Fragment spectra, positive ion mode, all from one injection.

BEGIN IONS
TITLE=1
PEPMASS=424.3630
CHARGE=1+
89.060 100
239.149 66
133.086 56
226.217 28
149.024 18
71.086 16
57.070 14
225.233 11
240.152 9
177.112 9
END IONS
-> Composition C22H50NO6+; not identified further. Likely class: Organooxygen compounds. (p = 0.98). It comes off at 343 s.
Peak assignments: 57.070: C4H9+; 71.086: C5H11+; 226.217: C14H28NO+; 239.149: C10H23O6+

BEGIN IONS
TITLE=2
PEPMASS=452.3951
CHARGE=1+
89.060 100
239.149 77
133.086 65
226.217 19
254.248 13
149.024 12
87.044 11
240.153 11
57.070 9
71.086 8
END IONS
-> Ion C24H54NO6+, likely [M+NH4]+ of C24H50O6; structure open. Likely class: Organooxygen compounds. (p = 0.90). It comes off at 343 s.
Possible structures for C24H50O6 [M+NH4]+ (probability): CCCCCCCCCCCCCCOCCOCCOCCOCCOCCO (30%); CCCCCCCCCCCCC(C)OCCOCCOCCOCCOCCO (in silico) (6%); CCCCCCCCCCCC(CC)OCCOCCOCCOCCOCCO (in silico) (3%); something else (61%)
Peak assignments: 57.070: C4H9+; 71.086: C5H11+; 87.044: C4H7O2+; 226.217: C14H28NO+; 239.149: C10H23O6+

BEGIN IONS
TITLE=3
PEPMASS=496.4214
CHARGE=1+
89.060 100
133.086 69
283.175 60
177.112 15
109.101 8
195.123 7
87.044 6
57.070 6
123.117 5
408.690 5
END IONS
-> Ion C26H58NO7+, likely [M+NH4]+ of C26H54O7; structure open. Likely class: Organooxygen compounds. (p = 0.90). It comes off at 344 s.
Possible structures for C26H54O7 [M+NH4]+ (probability): 3,6,9,12,15,18-Hexaoxadotriacontan-1-ol, CCCCCCCCCCCCCCOCCOCCOCCOCCOCCOCCO (30%); CCCCCCCCCCCCC(C)OCCOCCOCCOCCOCCOCCO (in silico) (7%); something else (63%)
Peak assignments: 57.070: C4H9+; 87.044: C4H7O2+; 109.101: C8H13+; 123.117: C9H15+; 195.123: C8H19O5+; 283.175: C12H27O7+

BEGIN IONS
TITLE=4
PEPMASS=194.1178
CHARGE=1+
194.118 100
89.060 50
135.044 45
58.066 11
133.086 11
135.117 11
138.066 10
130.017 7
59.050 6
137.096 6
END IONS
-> Composition C11H16NO2+; not identified further. (p = 0.99). It comes off at 345 s.
Possible structures (probability): (3-carboxyphenyl)methyl-trimethylazanium, C[N+](C)(C)Cc1cccc(C(=O)O)c1 as [M]+ (22%); (4-carboxyphenyl)methyl-trimethylazanium, C[N+](C)(C)Cc1ccc(C(=O)O)cc1 as [M]+ (17%); 1,3-Benzodioxolylbutanamine, CCC(N)Cc1ccc2c(c1)OCO2 as [M+H]+ (11%); C[N+](C)(C)CC(=O)c1ccc(O)cc1 as [M]+ (in silico) (3%); something else (47%)
Peak assignments: 58.066: C3H8N+; 59.050: C3H7O+; 135.044: C8H7O2+ (loss of C3H9N); 135.117: C10H15+ (loss of CHNO2); 137.096: C9H13O+ (loss of C2H3NO); 194.118: precursor

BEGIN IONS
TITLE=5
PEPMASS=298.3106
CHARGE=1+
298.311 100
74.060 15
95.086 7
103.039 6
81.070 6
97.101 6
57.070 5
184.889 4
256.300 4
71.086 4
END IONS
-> Composition C19H40NO+; not identified further. (p = 0.90). It comes off at 347 s.
Peak assignments: 57.070: C4H9+; 71.086: C5H11+; 74.060: C3H8NO+; 81.070: C6H9+; 95.086: C7H11+; 97.101: C7H13+; 256.300: C17H38N+ (loss of C2H2O); 298.311: precursor

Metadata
Acquired on: Q Exactive
Sample: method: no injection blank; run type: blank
